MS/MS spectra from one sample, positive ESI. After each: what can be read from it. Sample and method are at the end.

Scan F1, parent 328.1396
120.081 14 C8H10N+
131.062 13
132.080 12 C9H10N+
166.087 29 C9H12NO2+
213.087 14
264.123 36 C14H18NO4+ loss of CH2O2 + H2O
292.118 38 C15H18NO5+ loss of 2 H2O
310.129 100 C15H20NO6+ loss of H2O
311.136 39 C15H21NO6+•
328.141 16 C15H22NO7+ (precursor)
ID: Tentative composition C15H22NO7+. RT = 43 s

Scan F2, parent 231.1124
116.073 27
143.078 17
146.060 16 C9H8NO+ loss of C4H7NO
157.093 15
158.096 84 C11H12N+ loss of C2H3NO2
159.100 15
168.081 62 C12H10N+ loss of CH5NO2
188.072 37 C11H10NO2+ loss of C2H5N
228.139 15
231.114 100 C13H15N2O2+ (precursor)
ID: Composition C13H15N2O2+; not identified further. RT = 136 s.
Structure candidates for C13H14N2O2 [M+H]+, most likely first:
Tetrahydroharman-3-carboxylic acid, CC1NC(C(=O)O)Cc2c1[nH]c1ccccc21 (0.22)
something else (0.78)

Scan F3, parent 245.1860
86.097 100 C5H12N+
87.101 8
132.102 10 C6H14NO2+
199.182 7
245.187 47 C12H25N2O3+ (precursor)
ID: Composition C12H25N2O3+; not identified further. Likely class: Carboxylic acids and derivatives. RT = 145 s

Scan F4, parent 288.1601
109.103 11
135.117 8 C10H15+
137.058 14
152.106 13
153.128 12 C10H17O+
171.050 17
203.071 100 C12H11O3+ loss of C5H11N
204.077 15
235.206 14
288.159 94 C17H22NO3+ (precursor)
ID: Composition C17H22NO3+; not identified further. RT = 260 s

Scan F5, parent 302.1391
86.091 11
109.101 10 C8H13+
112.076 20 C6H10NO+
165.117 11
175.039 100 C10H7O3+
176.043 13
217.045 24
238.088 11
283.175 12
302.139 30 C17H20NO4+ (precursor)
ID: Composition C17H20NO4+; not identified further. RT = 269 s

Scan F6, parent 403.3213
135.120 8
171.121 15
187.150 9
253.198 11
254.203 7
295.240 10
367.301 31 C26H39O+ loss of 2 H2O
385.310 100 C26H41O2+ loss of H2O
386.314 29
403.320 27 C26H43O3+ (precursor)
ID: Composition C26H43O3+; not identified further. RT = 275 s.
Structure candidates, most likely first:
CC(=O)C12CCCCC1CC1C3CC(C)C4(O)CC(O)CCC4(C)C3CCC12C as [M+H]+ (0.09)
CC(CC(C)C1CCC2C3C(O)C(C)C4CC(O)CCC4(C)C3CCC12C)C(=O)O as [M+H-H2O]+ (0.07)
CCC1(O)CC2CC(O)CCC2(C)C2CCC3(C)C(C(C)CCC(=O)O)CCC3C21 as [M+H-H2O]+ (0.03)
something else (0.81)

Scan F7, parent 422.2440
129.092 13
130.065 100 C9H8N+
131.071 21
168.102 47 C9H14NO2+
180.102 38 C10H14NO2+
293.186 60 C16H25N2O3+
294.188 17
385.310 24
386.312 31
403.317 18
ID: C25H32N3O3+; most likely C25H31N3O3 as [M+H]+. No structure assigned. RT = 277 s

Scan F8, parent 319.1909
82.077 13
147.116 15 C11H15+
149.098 15
165.091 100 C10H13O2+
175.078 10
203.112 11
205.133 10
283.167 20
301.181 51 C19H25O3+ loss of H2O
319.187 38
ID: Composition C19H27O4+; not identified further. RT = 279 s

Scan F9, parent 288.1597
86.097 3 C5H12N+
131.049 2 C9H7O+
135.045 45 C8H7O2+ methylenedioxybenzyl or methoxybenzoyl
136.048 4
138.092 13 C8H12NO+
139.094 3
153.115 3
161.062 2
251.125 1
288.159 100 C17H22NO3+ (precursor)
ID: Piperanine, C17H21NO3, [M+H]+, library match (level 2). SMILES O=C(C=CCCc1ccc2c(c1)OCO2)N1CCCCC1 Isomers are not excluded. (Benzodioxoles). RT = 295 s

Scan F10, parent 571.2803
135.044 5 C8H7O2+
171.044 4
201.055 33 C12H9O3+
202.059 4
286.144 100 C17H20NO3+
287.148 18
ID: Composition C34H39N2O6+; not identified further. Likely class: Benzodioxoles. RT = 298 s

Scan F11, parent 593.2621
308.125 100 C17H19NNaO3+
309.129 22
310.139 5
326.136 11 C17H21NNaO4+
ID: Composition C34H38N2NaO6+; not identified further. RT = 298 s

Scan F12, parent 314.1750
112.077 38 C6H10NO+
131.050 45 C9H7O+
141.070 48 C11H9+
161.060 30 C10H9O2+
169.065 68 C12H9O+
199.076 22 C13H11O2+
227.070 100 C14H11O3+ loss of C5H13N
228.074 22
312.160 79
314.175 59 C19H24NO3+ (precursor)
ID: Composition C19H24NO3+; not identified further. Likely class: Benzodioxoles. RT = 325 s

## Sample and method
Source: Homo sapiens
MS platform: maXis impact HD
Run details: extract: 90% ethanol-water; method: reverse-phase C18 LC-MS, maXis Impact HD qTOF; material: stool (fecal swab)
Study: American Gut Phase 1 - Metabolomics
